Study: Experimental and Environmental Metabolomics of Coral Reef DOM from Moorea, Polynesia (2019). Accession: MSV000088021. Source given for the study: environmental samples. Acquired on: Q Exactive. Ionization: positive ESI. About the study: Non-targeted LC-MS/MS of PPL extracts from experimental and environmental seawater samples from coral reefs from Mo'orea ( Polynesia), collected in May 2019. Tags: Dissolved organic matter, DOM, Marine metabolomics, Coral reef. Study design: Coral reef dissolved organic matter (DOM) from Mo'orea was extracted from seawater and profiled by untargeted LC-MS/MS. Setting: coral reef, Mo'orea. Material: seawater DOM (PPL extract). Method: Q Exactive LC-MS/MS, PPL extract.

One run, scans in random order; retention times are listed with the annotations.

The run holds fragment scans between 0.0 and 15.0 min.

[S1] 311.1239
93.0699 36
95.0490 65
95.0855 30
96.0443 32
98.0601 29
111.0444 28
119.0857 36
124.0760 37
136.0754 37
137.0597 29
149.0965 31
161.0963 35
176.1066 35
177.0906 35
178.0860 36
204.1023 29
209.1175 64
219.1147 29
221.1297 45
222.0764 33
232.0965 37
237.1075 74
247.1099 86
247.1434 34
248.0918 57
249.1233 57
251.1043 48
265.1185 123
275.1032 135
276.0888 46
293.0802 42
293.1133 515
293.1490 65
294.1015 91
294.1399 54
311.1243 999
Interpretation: Assigned ions: 293.1133 C14H17N2O5+, 275.1032 C14H15N2O4+, 265.1185 C13H17N2O4+, 95.0490 C6H7O+. Ion C14H19N2O6+, likely [M+H]+ of C14H18N2O6; structure open. (p = 0.85). RT 1.18 min.

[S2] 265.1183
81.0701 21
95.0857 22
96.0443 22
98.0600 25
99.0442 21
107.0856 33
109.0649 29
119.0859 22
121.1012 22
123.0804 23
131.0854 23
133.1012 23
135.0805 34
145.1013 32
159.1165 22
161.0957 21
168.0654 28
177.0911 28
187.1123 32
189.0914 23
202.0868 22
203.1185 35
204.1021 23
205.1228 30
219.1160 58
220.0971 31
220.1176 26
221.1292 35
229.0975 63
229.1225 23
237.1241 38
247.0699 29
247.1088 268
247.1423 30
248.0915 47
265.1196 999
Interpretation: Composition C13H17N2O4+; not identified further. (p = 0.99). RT 1.93 min.

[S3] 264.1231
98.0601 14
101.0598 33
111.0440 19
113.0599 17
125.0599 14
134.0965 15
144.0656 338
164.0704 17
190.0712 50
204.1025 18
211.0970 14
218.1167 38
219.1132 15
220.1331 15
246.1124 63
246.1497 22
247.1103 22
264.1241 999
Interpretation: Composition C14H18NO4+; not identified further. (p = 1.00). RT 1.16 min.

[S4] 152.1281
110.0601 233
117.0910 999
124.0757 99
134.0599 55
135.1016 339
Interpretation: Assigned ions: 135.1016 C6H15O3+, 117.0910 C6H13O2+. Ion C6H18NO3+, likely [M+NH4]+ of C6H14O3; structure open. (p = 0.99). RT 2.05 min.
Possible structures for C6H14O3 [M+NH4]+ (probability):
Trimethylolpropane, CCC(CO)(CO)CO, p=0.25
1,1'-oxydi-2-propanol, CC(O)COCC(C)O, p=0.13
3-(3-hydroxypropoxy)propan-1-ol, OCCCOCCCO, p=0.03
something else, p=0.59

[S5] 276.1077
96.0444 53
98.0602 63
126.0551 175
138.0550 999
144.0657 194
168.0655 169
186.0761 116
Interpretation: Composition C11H18NO7+; not identified further. Class: Organooxygen compounds. (p = 1.00). RT 1.53 min.

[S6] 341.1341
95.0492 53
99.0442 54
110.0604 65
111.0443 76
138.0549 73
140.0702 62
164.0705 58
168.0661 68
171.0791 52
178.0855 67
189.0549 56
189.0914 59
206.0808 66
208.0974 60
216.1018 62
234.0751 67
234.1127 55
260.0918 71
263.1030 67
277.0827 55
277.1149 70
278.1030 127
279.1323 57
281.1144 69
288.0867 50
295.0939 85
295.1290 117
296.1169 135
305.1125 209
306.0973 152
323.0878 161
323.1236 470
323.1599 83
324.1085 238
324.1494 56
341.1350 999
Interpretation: Fragment formulas: 324.1085 C15H18NO7+, 323.1236 C15H19N2O6+, 306.0973 C15H16NO6+, 305.1125 C15H17N2O5+. Composition C15H21N2O7+; not identified further. (p = 0.99). RT 1.44 min.

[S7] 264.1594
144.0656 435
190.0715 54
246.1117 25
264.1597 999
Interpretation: Best ion formula, uncertain: C15H22NO3+. (p = 0.89). RT 1.25 min.

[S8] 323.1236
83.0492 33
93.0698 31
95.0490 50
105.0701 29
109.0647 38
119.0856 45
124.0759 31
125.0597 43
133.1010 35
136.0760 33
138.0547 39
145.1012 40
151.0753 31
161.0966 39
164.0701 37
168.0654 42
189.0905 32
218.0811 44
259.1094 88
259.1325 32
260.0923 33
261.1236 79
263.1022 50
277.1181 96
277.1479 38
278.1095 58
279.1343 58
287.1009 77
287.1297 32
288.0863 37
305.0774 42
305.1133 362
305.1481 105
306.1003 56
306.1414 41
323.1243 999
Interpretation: Peaks explained: 305.1133 C15H17N2O5+, 279.1343 C14H19N2O4+, 277.1181 C14H17N2O4+, 263.1022 C13H15N2O4+, 261.1236 C14H17N2O3+, 95.0490 C6H7O+. Ion C15H19N2O6+, likely [M+H]+ of C15H18N2O6; structure open. (p = 0.79). RT 1.57 min.

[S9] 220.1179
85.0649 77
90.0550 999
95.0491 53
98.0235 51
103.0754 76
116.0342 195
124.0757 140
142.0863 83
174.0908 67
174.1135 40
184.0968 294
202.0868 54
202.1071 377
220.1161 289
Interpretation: Putatively pantothenic acid (C9H17NO5, [M+H]+): CC(C)(CO)C(O)C(=O)NCCC(=O)O. (Organic oxygen compounds > Organooxygen compounds). RT 1.89 min.

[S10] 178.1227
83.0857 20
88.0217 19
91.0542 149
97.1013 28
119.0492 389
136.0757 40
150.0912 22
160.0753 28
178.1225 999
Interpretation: Composition C11H16NO+; not identified further. (p = 1.00). RT 1.14 min.

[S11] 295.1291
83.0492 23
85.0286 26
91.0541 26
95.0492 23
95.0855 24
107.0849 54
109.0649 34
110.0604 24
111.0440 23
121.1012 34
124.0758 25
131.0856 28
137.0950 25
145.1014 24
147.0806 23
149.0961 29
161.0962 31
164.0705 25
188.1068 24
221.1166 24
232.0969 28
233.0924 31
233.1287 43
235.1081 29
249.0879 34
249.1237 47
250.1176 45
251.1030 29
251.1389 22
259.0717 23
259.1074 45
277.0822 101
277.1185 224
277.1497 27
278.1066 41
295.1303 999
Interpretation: Composition C14H19N2O5+; not identified further. (p = 1.00). RT 1.17 min.

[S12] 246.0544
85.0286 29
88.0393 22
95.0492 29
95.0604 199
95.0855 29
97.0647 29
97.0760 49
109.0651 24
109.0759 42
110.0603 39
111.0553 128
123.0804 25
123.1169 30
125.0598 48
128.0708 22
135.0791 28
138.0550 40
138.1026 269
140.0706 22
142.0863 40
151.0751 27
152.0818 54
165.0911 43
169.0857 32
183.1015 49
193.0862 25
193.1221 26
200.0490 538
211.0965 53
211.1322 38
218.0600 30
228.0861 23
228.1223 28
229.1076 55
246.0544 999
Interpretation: Best ion formula, uncertain: C8H12N3O4S+. (p = 0.89). RT 1.46 min.
